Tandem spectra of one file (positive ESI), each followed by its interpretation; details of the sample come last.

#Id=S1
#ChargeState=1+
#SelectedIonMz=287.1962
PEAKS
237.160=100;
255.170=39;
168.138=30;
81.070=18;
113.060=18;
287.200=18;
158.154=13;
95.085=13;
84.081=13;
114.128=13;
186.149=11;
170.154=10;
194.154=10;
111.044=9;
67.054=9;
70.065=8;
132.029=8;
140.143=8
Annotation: C14H27N2O4+; most likely C14H26N2O4 as [M+H]+. No structure assigned. Retention 248 s.
Fragment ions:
  67.054 C5H7+
  70.065 C4H8N+
  81.070 C6H9+
  84.081 C5H10N+
  95.085 C7H11+ loss of C7H16N2O4
  111.044 C6H7O2+ loss of C8H20N2O2
  113.060 C6H9O2+ loss of C8H18N2O2
  114.128 C7H16N+ loss of C7H11NO4
  132.029 C4H6NO4+ loss of C10H21N
  140.143 C9H18N+ loss of C5H9NO4
  158.154 C9H20NO+ loss of C5H7NO3
  168.138 C10H18NO+ loss of C4H9NO3
  170.154 C10H20NO+ loss of C4H7NO3
  186.149 C10H20NO2+ loss of C4H7NO2
  194.154 C12H20NO+ loss of C2H7NO3
  237.160 C13H21N2O2+ loss of CH6O2
  255.170 C13H23N2O3+ loss of CH4O

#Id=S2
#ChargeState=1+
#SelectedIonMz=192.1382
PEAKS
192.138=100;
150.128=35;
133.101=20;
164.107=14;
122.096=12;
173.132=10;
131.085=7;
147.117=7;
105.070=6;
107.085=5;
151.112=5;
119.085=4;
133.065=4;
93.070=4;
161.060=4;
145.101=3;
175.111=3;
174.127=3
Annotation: C12H18NO+; most likely C12H17NO as [M+H]+. No structure assigned. Retention 248 s.
Possible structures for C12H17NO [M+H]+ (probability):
  N-(2,6-Diethylphenyl)acetamide, CCc1cccc(CC)c1NC(C)=O (28%)
  not listed (72%)
Fragment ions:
  93.070 C7H9+ loss of C5H9NO
  105.070 C8H9+ loss of C4H9NO
  107.085 C8H11+ loss of C4H7NO
  119.085 C9H11+ loss of C3H7NO
  122.096 C8H12N+ loss of C4H6O
  131.085 C10H11+ loss of C2H7NO
  133.065 C9H9O+ loss of C3H9N
  133.101 C10H13+ loss of C2H5NO
  145.101 C11H13+ loss of CH5NO
  147.117 C11H15+ loss of CH3NO
  150.128 C10H16N+ loss of C2H2O
  151.112 C10H15O+ loss of C2H3N
  164.107 C10H14NO+ loss of C2H4
  174.127 C12H16N+ loss of H2O
  175.111 C12H15O+ loss of NH3
  192.138 C12H18NO+ precursor

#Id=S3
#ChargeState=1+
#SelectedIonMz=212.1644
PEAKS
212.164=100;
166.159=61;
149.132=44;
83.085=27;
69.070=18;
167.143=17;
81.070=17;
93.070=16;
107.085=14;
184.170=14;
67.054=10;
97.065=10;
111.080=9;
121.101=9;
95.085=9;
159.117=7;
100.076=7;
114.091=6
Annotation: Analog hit: Dodecanedioic acid | O=C(O)CCCCCCCCCCC(=O)O | [M+H-H2O]+ | delta -0.9840 | +HN -O. Ion formula C12H22NO2+. The link is tentative. Retention 249 s.
Fragment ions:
  67.054 C5H7+ loss of C7H15NO2
  69.070 C5H9+ loss of C7H13NO2
  81.070 C6H9+ loss of C6H13NO2
  83.085 C6H11+ loss of C6H11NO2
  93.070 C7H9+ loss of C5H13NO2
  95.085 C7H11+ loss of C5H11NO2
  97.065 C6H9O+ loss of C6H13NO
  107.085 C8H11+ loss of C4H11NO2
  111.080 C7H11O+ loss of C5H11NO
  114.091 C6H12NO+ loss of C6H10O
  121.101 C9H13+ loss of C3H9NO2
  149.132 C11H17+ loss of CH5NO2
  159.117 C12H15+ loss of 2 H2O + NH3
  166.159 C11H20N+ loss of CH2O2
  167.143 C11H19O+ loss of CH3NO
  212.164 C12H22NO2+ precursor

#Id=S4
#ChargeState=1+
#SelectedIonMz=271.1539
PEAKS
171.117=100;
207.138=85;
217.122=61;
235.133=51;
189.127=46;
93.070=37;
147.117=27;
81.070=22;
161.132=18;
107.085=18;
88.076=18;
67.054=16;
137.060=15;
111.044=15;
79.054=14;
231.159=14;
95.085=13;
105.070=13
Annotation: The ion is C14H23O5+. Retention 249 s.
Fragment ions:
  67.054 C5H7+
  79.054 C6H7+ loss of C8H16O5
  81.070 C6H9+ loss of C8H14O5
  93.070 C7H9+ loss of C7H14O5
  95.085 C7H11+ loss of C7H12O5
  105.070 C8H9+ loss of C6H14O5
  107.085 C8H11+ loss of C6H12O5
  111.044 C6H7O2+ loss of C8H16O3
  137.060 C8H9O2+ loss of C6H14O3
  147.117 C11H15+ loss of C3H8O5
  161.132 C12H17+ loss of C2H6O5
  171.117 C13H15+ loss of CH8O5
  189.127 C13H17O+ loss of CH6O4
  207.138 C13H19O2+ loss of CH2O2 + H2O
  217.122 C14H17O2+ loss of 3 H2O
  235.133 C14H19O3+ loss of 2 H2O

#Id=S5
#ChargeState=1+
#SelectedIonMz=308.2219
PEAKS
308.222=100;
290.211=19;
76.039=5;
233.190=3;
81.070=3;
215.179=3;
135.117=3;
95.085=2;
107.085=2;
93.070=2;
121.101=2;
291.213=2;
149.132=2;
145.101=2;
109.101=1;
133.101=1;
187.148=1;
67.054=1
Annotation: The ion is C18H30NO3+. Retention 249 s.
Fragment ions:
  67.054 C5H7+
  76.039 C2H6NO2+
  81.070 C6H9+
  93.070 C7H9+
  95.085 C7H11+
  107.085 C8H11+
  109.101 C8H13+ loss of C10H17NO3
  121.101 C9H13+ loss of C9H17NO3
  133.101 C10H13+ loss of C8H17NO3
  135.117 C10H15+ loss of C8H15NO3
  145.101 C11H13+ loss of C7H17NO3
  149.132 C11H17+ loss of C7H13NO3
  187.148 C14H19+ loss of C4H11NO3
  215.179 C16H23+ loss of C2H7NO3
  233.190 C16H25O+ loss of C2H5NO2
  290.211 C18H28NO2+ loss of H2O
  308.222 C18H30NO3+ precursor

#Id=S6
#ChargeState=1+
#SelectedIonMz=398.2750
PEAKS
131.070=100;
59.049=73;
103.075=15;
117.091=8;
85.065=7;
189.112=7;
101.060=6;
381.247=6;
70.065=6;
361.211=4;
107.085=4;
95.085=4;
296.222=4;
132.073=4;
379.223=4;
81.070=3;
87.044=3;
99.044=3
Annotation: C18H40NO8+; most likely C18H36O8 as [M+NH4]+. No structure assigned. Likely class: Organooxygen compounds. Retention 250 s.
Possible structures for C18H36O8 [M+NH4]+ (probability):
  CC(O)COC(C)COC(C)COC(C)COC(C)COC(C)C(=O)O (in silico) (20%)
  CC(O)COC(C)COC(C)COC(C)C(=O)OC(C)COC(C)CO (3%)
  not listed (77%)
Fragment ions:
  59.049 C3H7O+
  85.065 C5H9O+
  101.060 C5H9O2+
  103.075 C5H11O2+
  117.091 C6H13O2+
  131.070 C6H11O3+
  189.112 C9H17O4+
  381.247 C18H37O8+ loss of NH3

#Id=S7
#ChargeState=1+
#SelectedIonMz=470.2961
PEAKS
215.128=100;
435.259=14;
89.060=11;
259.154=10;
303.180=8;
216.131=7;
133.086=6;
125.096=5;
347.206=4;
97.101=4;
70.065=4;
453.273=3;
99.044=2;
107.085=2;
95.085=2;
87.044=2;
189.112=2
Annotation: C21H44NO10+; most likely C21H40O10 as [M+NH4]+. No structure assigned. Retention 250 s.
Possible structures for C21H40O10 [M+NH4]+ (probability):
  O=C(O)CCCCCCCC(=O)OCCOCCOCCOCCOCCOCCO (in silico) (19%)
  not listed (81%)
Fragment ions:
  89.060 C4H9O2+
  125.096 C8H13O+
  133.086 C6H13O3+
  215.128 C11H19O4+
  435.259 C21H39O9+ loss of H2O + NH3

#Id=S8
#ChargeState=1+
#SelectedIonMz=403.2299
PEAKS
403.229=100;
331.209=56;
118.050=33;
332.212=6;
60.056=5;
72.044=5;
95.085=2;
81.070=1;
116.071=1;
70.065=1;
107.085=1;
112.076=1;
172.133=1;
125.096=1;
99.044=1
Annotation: C18H36NaO8+; most likely C18H36O8 as [M+Na]+. No structure assigned. Likely class: Carboxylic acids and derivatives. Retention 250 s.
Possible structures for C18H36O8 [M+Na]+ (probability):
  CCC(C)COCCOCCOCCOCCOCCOCCC(=O)O (30%)
  CCCCCOCCOCCOCCOCCOCCOCCC(=O)O (30%)
  not listed (40%)
Fragment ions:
  331.209 C15H32NaO6+ loss of C3H4O2
  403.229 C18H36NaO8+ precursor

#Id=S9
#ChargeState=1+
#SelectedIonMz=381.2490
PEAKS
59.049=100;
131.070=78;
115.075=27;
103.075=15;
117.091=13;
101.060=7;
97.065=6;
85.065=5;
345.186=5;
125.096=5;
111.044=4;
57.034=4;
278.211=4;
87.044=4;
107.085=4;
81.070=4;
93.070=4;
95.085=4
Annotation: C18H37O8+; most likely C18H36O8 as [M+H]+. No structure assigned. Likely class: Organooxygen compounds. Retention 251 s.
Possible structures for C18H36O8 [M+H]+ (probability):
  CC(O)COC(C)COC(C)COC(C)COC(C)COC(C)C(=O)O (in silico) (18%)
  CC(O)COC(C)COC(C)COC(C)C(=O)OC(C)COC(C)CO (5%)
  CC(O)COC(C)COC(C)COC(C)COC(C)COCCC(=O)O (3%)
  not listed (74%)
Fragment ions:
  57.034 C3H5O+
  59.049 C3H7O+
  85.065 C5H9O+
  97.065 C6H9O+
  101.060 C5H9O2+
  103.075 C5H11O2+
  111.044 C6H7O2+
  115.075 C6H11O2+
  117.091 C6H13O2+
  125.096 C8H13O+
  131.070 C6H11O3+

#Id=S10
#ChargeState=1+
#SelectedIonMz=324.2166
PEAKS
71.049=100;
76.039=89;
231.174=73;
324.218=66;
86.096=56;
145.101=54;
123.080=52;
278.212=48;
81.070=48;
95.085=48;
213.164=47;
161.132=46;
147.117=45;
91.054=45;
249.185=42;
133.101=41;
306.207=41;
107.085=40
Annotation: C18H30NO4+; most likely C18H29NO4 as [M+H]+. No structure assigned. Retention 253 s.
Fragment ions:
  71.049 C4H7O+
  76.039 C2H6NO2+
  81.070 C6H9+
  86.096 C5H12N+
  91.054 C7H7+
  95.085 C7H11+
  107.085 C8H11+
  123.080 C8H11O+
  133.101 C10H13+ loss of C8H17NO4
  145.101 C11H13+ loss of C7H17NO4
  147.117 C11H15+ loss of C7H15NO4
  161.132 C12H17+ loss of C6H13NO4
  213.164 C16H21+ loss of C2H9NO4
  231.174 C16H23O+ loss of C2H7NO3
  249.185 C16H25O2+ loss of C2H5NO2
  278.212 C17H28NO2+ loss of CH2O2
  306.207 C18H28NO3+ loss of H2O
  324.218 C18H30NO4+ precursor

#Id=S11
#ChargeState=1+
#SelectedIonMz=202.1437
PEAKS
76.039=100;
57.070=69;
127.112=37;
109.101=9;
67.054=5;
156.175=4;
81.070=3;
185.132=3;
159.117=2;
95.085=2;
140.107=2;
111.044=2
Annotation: Neutral formula C10H19NO3 ([M+H]+); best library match Capryloylglycine, SMILES CCCCCCCC(O)=NCC(=O)O. No standard was run, so an isomer is possible. (Organic acids and derivatives / Carboxylic acids and derivatives). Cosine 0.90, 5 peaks. Retention 253 s.
Fragment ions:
  57.070 C4H9+ (*CCCC)
  67.054 C5H7+ loss of C5H13NO3
  76.039 C2H6NO2+ loss of C8H14O
  109.101 C8H13+ loss of C2H7NO3
  127.112 C8H15O+ loss of C2H5NO2

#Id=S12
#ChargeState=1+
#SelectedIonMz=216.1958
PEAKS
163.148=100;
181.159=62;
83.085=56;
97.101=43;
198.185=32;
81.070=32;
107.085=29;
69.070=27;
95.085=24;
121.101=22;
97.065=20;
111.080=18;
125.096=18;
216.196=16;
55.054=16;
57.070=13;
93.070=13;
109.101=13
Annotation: The ion is C12H26NO2+. Likely class: Fatty Acyls. Retention 254 s.
Fragment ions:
  55.054 C4H7+ loss of C8H19NO2
  57.070 C4H9+ loss of C8H17NO2
  69.070 C5H9+ loss of C7H17NO2
  81.070 C6H9+ loss of C6H17NO2
  83.085 C6H11+ loss of C6H15NO2
  93.070 C7H9+ loss of C5H17NO2
  95.085 C7H11+ loss of C5H15NO2
  97.065 C6H9O+ loss of C6H17NO
  97.101 C7H13+ loss of C5H13NO2
  107.085 C8H11+ loss of C4H15NO2
  109.101 C8H13+ loss of C4H13NO2
  111.080 C7H11O+ loss of C5H15NO
  121.101 C9H13+ loss of C3H13NO2
  163.148 C12H19+ loss of 2 H2O + NH3
  181.159 C12H21O+ loss of H2O + NH3
  198.185 C12H24NO+ loss of H2O
  216.196 C12H26NO2+ precursor

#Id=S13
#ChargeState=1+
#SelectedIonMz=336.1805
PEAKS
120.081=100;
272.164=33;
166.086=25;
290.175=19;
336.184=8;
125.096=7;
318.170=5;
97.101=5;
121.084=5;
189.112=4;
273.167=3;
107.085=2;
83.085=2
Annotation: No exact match. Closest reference: 3-hydroxynonanoyl phenylalanine, CCCCCCC(O)CC(=O)NC(Cc1ccccc1)C(=O)O ([M+H]+ 322.2013), shifted by +13.9793 (+O -H2). So [M+H]+ of C18H25NO5. Probably CH2 oxidized to a carbonyl; the site is not known. Treat the relationship as a lead only. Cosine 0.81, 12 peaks. Retention 255 s.
Fragment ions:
  97.101 C7H13+
  120.081 C8H10N+
  125.096 C8H13O+
  166.086 C9H12NO2+ loss of C9H14O3
  272.164 C17H22NO2+ loss of CH2O2 + H2O
  290.175 C17H24NO3+ loss of CH2O2
  318.170 C18H24NO4+ loss of H2O

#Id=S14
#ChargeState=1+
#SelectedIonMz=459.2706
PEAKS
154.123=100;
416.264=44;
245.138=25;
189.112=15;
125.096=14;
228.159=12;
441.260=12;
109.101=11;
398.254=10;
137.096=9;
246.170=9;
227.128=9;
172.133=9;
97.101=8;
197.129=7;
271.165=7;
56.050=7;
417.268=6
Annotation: C22H39N2O8+; most likely C22H38N2O8 as [M+H]+. No structure assigned. Retention 256 s.
Fragment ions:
  56.050 C3H6N+
  97.101 C7H13+
  109.101 C8H13+
  125.096 C8H13O+
  137.096 C9H13O+
  154.123 C9H16NO+
  172.133 C9H18NO2+
  189.112 C9H17O4+
  197.129 C10H17N2O2+
  227.128 C12H19O4+
  228.159 C12H22NO3+
  245.138 C12H21O5+
  246.170 C12H24NO4+
  271.165 C13H23N2O4+ loss of C9H16O4
  398.254 C21H36NO6+ loss of CH3NO2
  416.264 C21H38NO7+ loss of HNCO
  441.260 C22H37N2O7+ loss of H2O

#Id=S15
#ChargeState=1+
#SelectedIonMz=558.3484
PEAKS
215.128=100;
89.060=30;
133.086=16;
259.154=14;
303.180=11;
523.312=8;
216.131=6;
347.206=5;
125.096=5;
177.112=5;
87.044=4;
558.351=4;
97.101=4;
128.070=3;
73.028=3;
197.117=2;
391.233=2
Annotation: C25H52NO12+; most likely C25H48O12 as [M+NH4]+. No structure assigned. Retention 256 s.
Possible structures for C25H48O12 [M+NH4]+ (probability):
  O=C(O)CCCCCCCC(=O)OCCOCCOCCOCCOCCOCCOCCOCCO (in silico) (13%)
  O=C(CCCCCCCC(=O)OCCOCCOCCOCCO)OCCOCCOCCOCCO (in silico) (9%)
  not listed (78%)
Fragment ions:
  87.044 C4H7O2+
  89.060 C4H9O2+
  125.096 C8H13O+
  133.086 C6H13O3+
  177.112 C8H17O4+
  215.128 C11H19O4+
  259.154 C13H23O5+
  303.180 C15H27O6+
  523.312 C25H47O11+ loss of H2O + NH3
  558.351 C25H52NO12+ precursor

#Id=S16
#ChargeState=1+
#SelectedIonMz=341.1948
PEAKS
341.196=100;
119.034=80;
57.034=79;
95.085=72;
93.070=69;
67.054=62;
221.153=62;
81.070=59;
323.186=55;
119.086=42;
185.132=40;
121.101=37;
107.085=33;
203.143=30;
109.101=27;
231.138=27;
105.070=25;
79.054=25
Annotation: Level 4: C18H29O6+. Retention 258 s.
Fragment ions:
  57.034 C3H5O+
  67.054 C5H7+
  79.054 C6H7+
  81.070 C6H9+
  93.070 C7H9+
  95.085 C7H11+
  105.070 C8H9+
  107.085 C8H11+
  109.101 C8H13+
  119.034 C4H7O4+
  119.086 C9H11+
  121.101 C9H13+
  185.132 C14H17+ loss of C4H12O6
  203.143 C14H19O+ loss of C4H10O5
  221.153 C14H21O2+ loss of C4H8O4
  231.138 C15H19O2+ loss of C3H10O4
  323.186 C18H27O5+ loss of H2O
  341.196 C18H29O6+ precursor

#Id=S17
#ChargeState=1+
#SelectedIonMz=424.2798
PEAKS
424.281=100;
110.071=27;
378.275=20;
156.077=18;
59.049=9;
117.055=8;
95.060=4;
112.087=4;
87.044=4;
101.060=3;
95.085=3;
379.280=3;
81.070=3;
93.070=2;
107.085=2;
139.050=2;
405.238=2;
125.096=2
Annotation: Formula C22H37N3O5 ([M+H]+), rings plus double bonds: 6. No structure assigned. Retention 259 s.
Fragment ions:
  59.049 C3H7O+
  81.070 C6H9+
  87.044 C4H7O2+
  93.070 C7H9+
  95.060 C5H7N2+
  95.085 C7H11+
  101.060 C5H9O2+
  107.085 C8H11+
  110.071 C5H8N3+
  112.087 C5H10N3+
  117.055 C5H9O3+
  125.096 C8H13O+
  139.050 C6H7N2O2+
  156.077 C6H10N3O2+
  378.275 C21H36N3O3+ loss of CH2O2
  424.281 C22H38N3O5+ precursor

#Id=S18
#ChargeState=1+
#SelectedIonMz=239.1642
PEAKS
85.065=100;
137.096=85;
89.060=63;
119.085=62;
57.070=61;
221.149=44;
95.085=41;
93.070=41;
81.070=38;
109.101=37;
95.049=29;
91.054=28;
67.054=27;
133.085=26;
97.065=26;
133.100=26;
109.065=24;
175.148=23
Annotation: C14H23O3+; most likely C14H22O3 as [M+H]+. No structure assigned. Retention 259 s.
Fragment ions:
  57.070 C4H9+ loss of C10H14O3
  67.054 C5H7+ loss of C9H16O3
  81.070 C6H9+ loss of C8H14O3
  85.065 C5H9O+ loss of C9H14O2
  91.054 C7H7+ loss of C7H16O3
  93.070 C7H9+ loss of C7H14O3
  95.049 C6H7O+ loss of C8H16O2
  95.085 C7H11+ loss of C7H12O3
  97.065 C6H9O+ loss of C8H14O2
  109.065 C7H9O+ loss of C7H14O2
  109.101 C8H13+ loss of C6H10O3
  119.085 C9H11+ loss of C5H12O3
  137.096 C9H13O+ loss of C5H10O2
  175.148 C13H19+ loss of CH2O2 + H2O

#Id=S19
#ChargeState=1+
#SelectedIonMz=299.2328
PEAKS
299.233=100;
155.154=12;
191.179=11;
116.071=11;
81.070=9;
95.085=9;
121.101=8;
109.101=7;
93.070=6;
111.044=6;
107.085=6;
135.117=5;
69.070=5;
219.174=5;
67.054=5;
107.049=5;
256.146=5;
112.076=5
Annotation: Ion formula probably C16H31N2O3+. This ion alone may not settle the call. Retention 259 s.
Fragment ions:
  67.054 C5H7+
  69.070 C5H9+
  81.070 C6H9+
  93.070 C7H9+
  95.085 C7H11+
  107.049 C7H7O+ loss of C9H24N2O2
  107.085 C8H11+ loss of C8H20N2O3
  109.101 C8H13+ loss of C8H18N2O3
  111.044 C6H7O2+ loss of C10H24N2O
  112.076 C6H10NO+ loss of C10H21NO2
  116.071 C5H10NO2+ loss of C11H21NO
  121.101 C9H13+ loss of C7H18N2O3
  135.117 C10H15+ loss of C6H16N2O3
  155.154 C9H19N2+ loss of C7H12O3
  191.179 C14H23+ loss of C2H8N2O3
  219.174 C15H23O+ loss of CH8N2O2
  299.233 C16H31N2O3+ precursor

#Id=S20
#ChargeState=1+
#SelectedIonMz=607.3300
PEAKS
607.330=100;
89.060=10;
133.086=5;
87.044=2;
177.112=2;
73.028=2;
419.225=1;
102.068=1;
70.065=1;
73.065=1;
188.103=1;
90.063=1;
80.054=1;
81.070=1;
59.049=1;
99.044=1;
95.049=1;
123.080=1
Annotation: C27H52NaO13+; most likely C27H52O13 as [M+Na]+. No structure assigned. This ion alone may not settle the call. Retention 259 s.
Fragment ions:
  59.049 C3H7O+
  73.028 C3H5O2+
  73.065 C4H9O+
  81.070 C6H9+
  87.044 C4H7O2+
  89.060 C4H9O2+
  95.049 C6H7O+
  99.044 C5H7O2+
  123.080 C8H11O+
  133.086 C6H13O3+
  177.112 C8H17O4+
  419.225 C18H36NaO9+ loss of C9H16O4
  607.330 C27H52NaO13+ precursor

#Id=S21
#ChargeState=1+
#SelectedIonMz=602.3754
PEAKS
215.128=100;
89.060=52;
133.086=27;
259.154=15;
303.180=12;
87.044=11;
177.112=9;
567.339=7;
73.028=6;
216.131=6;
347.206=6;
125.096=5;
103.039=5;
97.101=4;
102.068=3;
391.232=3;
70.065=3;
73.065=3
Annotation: C27H56NO13+; most likely C27H52O13 as [M+NH4]+. No structure assigned. Retention 260 s.
Possible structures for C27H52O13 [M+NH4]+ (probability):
  O=C(O)CCCCCCCC(=O)OCCOCCOCCOCCOCCOCCOCCOCCOCCO (in silico) (15%)
  O=C(CCCCCCCC(=O)OCCOCCOCCOCCOCCO)OCCOCCOCCOCCO (in silico) (7%)
  not listed (78%)
Fragment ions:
  73.028 C3H5O2+
  87.044 C4H7O2+
  89.060 C4H9O2+
  97.101 C7H13+
  103.039 C4H7O3+
  125.096 C8H13O+
  133.086 C6H13O3+
  177.112 C8H17O4+
  215.128 C11H19O4+
  259.154 C13H23O5+
  303.180 C15H27O6+
  567.339 C27H51O12+ loss of H2O + NH3

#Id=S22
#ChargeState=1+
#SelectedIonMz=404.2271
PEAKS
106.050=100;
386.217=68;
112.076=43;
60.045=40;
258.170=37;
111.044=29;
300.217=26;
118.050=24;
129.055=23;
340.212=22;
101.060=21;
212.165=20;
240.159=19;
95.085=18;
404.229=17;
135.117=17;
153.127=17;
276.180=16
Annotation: The ion is C19H34NO8+. Retention 261 s.
Fragment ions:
  60.045 C2H6NO+
  95.085 C7H11+
  101.060 C5H9O2+
  106.050 C3H8NO3+
  111.044 C6H7O2+
  112.076 C6H10NO+
  118.050 C4H8NO3+
  129.055 C6H9O3+
  135.117 C10H15+
  153.127 C10H17O+
  212.165 C12H22NO2+ loss of C7H12O6
  240.159 C13H22NO3+ loss of C6H12O5
  258.170 C13H24NO4+ loss of C6H10O4
  276.180 C13H26NO5+ loss of C6H8O3
  300.217 C16H30NO4+ loss of C3H4O4
  340.212 C18H30NO5+ loss of CH2O2 + H2O
  386.217 C19H32NO7+ loss of H2O
  404.229 C19H34NO8+ precursor

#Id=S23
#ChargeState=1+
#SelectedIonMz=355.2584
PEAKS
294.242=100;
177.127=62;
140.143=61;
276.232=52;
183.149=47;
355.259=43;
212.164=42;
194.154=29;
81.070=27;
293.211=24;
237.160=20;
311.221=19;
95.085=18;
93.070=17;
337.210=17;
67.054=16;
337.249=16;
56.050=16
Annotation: Best formula C19H34N2O4 as [M+H]+; not identified further. Retention 261 s.
Fragment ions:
  56.050 C3H6N+
  67.054 C5H7+
  81.070 C6H9+
  93.070 C7H9+
  95.085 C7H11+
  140.143 C9H18N+
  177.127 C12H17O+ loss of C7H18N2O3
  183.149 C10H19N2O+ loss of C9H16O3
  194.154 C12H20NO+ loss of C7H15NO3
  212.164 C12H22NO2+ loss of C7H13NO2
  237.160 C13H21N2O2+ loss of C6H14O2
  276.232 C18H30NO+ loss of CH5NO3
  293.211 C18H29O3+ loss of CH6N2O
  294.242 C18H32NO2+ loss of CH3NO2
  311.221 C18H31O4+ loss of CH4N2
  337.249 C19H33N2O3+ loss of H2O
  355.259 C19H35N2O4+ precursor

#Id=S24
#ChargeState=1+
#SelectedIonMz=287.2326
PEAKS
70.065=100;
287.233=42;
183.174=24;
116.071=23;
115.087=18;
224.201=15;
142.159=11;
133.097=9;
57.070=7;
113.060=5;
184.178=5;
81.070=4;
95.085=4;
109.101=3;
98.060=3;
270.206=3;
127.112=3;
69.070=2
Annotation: C15H31N2O3+; most likely C15H30N2O3 as [M+H]+. No structure assigned. Likely class: Carboxylic acids and derivatives. Retention 262 s.
Fragment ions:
  57.070 C4H9+
  70.065 C4H8N+
  81.070 C6H9+
  95.085 C7H11+ loss of C8H20N2O3
  113.060 C6H9O2+ loss of C9H22N2O
  115.087 C5H11N2O+ loss of C10H20O2
  116.071 C5H10NO2+ loss of C10H21NO
  133.097 C5H13N2O2+ loss of C10H18O
  142.159 C9H20N+ loss of C6H11NO3
  183.174 C12H23O+ loss of C3H8N2O2
  224.201 C14H26NO+ loss of CH5NO2
  287.233 C15H31N2O3+ precursor

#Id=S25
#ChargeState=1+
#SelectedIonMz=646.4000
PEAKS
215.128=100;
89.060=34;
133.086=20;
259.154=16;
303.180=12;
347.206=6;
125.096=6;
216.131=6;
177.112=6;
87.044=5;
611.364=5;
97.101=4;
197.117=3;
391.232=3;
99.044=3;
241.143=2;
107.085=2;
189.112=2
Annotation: C29H60NO14+; most likely C29H56O14 as [M+NH4]+. No structure assigned. Retention 262 s.
Possible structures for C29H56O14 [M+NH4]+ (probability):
  O=C(O)CCCCCCCC(=O)OCCOCCOCCOCCOCCOCCOCCOCCOCCOCCO (in silico) (16%)
  not listed (84%)
Fragment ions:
  87.044 C4H7O2+
  89.060 C4H9O2+
  125.096 C8H13O+
  133.086 C6H13O3+
  177.112 C8H17O4+
  215.128 C11H19O4+
  259.154 C13H23O5+
  303.180 C15H27O6+
  347.206 C17H31O7+
  611.364 C29H55O13+ loss of H2O + NH3

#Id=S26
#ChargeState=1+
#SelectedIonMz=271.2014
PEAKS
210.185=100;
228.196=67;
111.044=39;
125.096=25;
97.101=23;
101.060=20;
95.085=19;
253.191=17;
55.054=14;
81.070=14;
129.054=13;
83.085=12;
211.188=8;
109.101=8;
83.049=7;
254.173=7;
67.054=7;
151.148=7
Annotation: C14H27N2O3+; most likely C14H26N2O3 as [M+H]+. No structure assigned. Retention 262 s.
Fragment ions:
  55.054 C4H7+
  67.054 C5H7+
  81.070 C6H9+ loss of C8H18N2O3
  83.049 C5H7O+ loss of C9H20N2O2
  83.085 C6H11+ loss of C8H16N2O3
  95.085 C7H11+ loss of C7H16N2O3
  97.101 C7H13+ loss of C7H14N2O3
  101.060 C5H9O2+ loss of C9H18N2O
  109.101 C8H13+ loss of C6H14N2O3
  111.044 C6H7O2+ loss of C8H20N2O
  125.096 C8H13O+ loss of C6H14N2O2
  129.054 C6H9O3+ loss of C8H18N2
  151.148 C11H19+ loss of C3H8N2O3
  210.185 C13H24NO+ loss of CH3NO2
  228.196 C13H26NO2+ loss of HNCO
  253.191 C14H25N2O2+ loss of H2O

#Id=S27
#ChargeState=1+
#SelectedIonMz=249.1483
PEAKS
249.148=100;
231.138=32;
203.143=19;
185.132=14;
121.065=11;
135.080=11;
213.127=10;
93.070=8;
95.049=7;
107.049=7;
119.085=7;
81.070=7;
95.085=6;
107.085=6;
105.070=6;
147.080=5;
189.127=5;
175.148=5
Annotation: The ion is C15H21O3+. Likely class: Prenol lipids. Retention 263 s.
Fragment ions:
  81.070 C6H9+ loss of C9H12O3
  93.070 C7H9+ loss of C8H12O3
  95.049 C6H7O+ loss of C9H14O2
  95.085 C7H11+ loss of C8H10O3
  105.070 C8H9+ loss of C7H12O3
  107.049 C7H7O+ loss of C8H14O2
  107.085 C8H11+ loss of C7H10O3
  119.085 C9H11+ loss of C6H10O3
  121.065 C8H9O+ loss of C7H12O2
  135.080 C9H11O+ loss of C6H10O2
  147.080 C10H11O+ loss of C5H10O2
  175.148 C13H19+ loss of C2H2O3
  185.132 C14H17+ loss of CH2O2 + H2O
  189.127 C13H17O+ loss of C2H4O2
  203.143 C14H19O+ loss of CH2O2
  213.127 C15H17O+ loss of 2 H2O
  231.138 C15H19O2+ loss of H2O
  249.148 C15H21O3+ precursor

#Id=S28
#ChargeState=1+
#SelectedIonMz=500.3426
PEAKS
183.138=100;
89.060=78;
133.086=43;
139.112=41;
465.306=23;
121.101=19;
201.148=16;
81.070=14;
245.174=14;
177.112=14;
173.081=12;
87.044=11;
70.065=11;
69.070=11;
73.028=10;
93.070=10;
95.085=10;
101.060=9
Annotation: C23H50NO10+; most likely C23H46O10 as [M+NH4]+. No structure assigned. Retention 264 s.
Fragment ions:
  69.070 C5H9+
  73.028 C3H5O2+
  81.070 C6H9+
  87.044 C4H7O2+
  89.060 C4H9O2+
  93.070 C7H9+
  95.085 C7H11+
  101.060 C5H9O2+
  121.101 C9H13+
  133.086 C6H13O3+
  139.112 C9H15O+
  173.081 C8H13O4+
  177.112 C8H17O4+
  183.138 C11H19O2+
  201.148 C11H21O3+
  245.174 C13H25O4+
  465.306 C23H45O9+ loss of H2O + NH3

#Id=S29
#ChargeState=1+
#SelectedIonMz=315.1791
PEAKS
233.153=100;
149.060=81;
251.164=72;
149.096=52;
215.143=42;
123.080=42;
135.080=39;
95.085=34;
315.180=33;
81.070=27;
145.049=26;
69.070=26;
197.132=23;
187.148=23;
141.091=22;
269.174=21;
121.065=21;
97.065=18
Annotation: Formula only (level 4): ion C16H27O6+; adduct uncertain. Retention 264 s.
Fragment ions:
  69.070 C5H9+
  81.070 C6H9+
  95.085 C7H11+
  97.065 C6H9O+
  121.065 C8H9O+ loss of C8H18O5
  123.080 C8H11O+ loss of C8H16O5
  135.080 C9H11O+ loss of C7H16O5
  141.091 C8H13O2+ loss of C8H14O4
  145.049 C6H9O4+ loss of C10H18O2
  149.060 C9H9O2+ loss of C7H18O4
  149.096 C10H13O+ loss of C6H14O5
  187.148 C14H19+ loss of C2H8O6
  197.132 C15H17+ loss of CH10O6
  215.143 C15H19O+ loss of CH8O5
  233.153 C15H21O2+ loss of CH6O4
  251.164 C15H23O3+ loss of CH2O2 + H2O
  269.174 C15H25O4+ loss of CH2O2
  315.180 C16H27O6+ precursor

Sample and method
Source given for the study: built environment
MS platform: Q Exactive
Study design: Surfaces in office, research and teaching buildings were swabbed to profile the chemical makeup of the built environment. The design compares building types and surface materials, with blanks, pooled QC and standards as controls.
Setting: research building
Material: metal surface swab
Extract: 50% ethanol
Method: C18 positive ESI Q Exactive Plus
Surface location: door_handle_lab
Project: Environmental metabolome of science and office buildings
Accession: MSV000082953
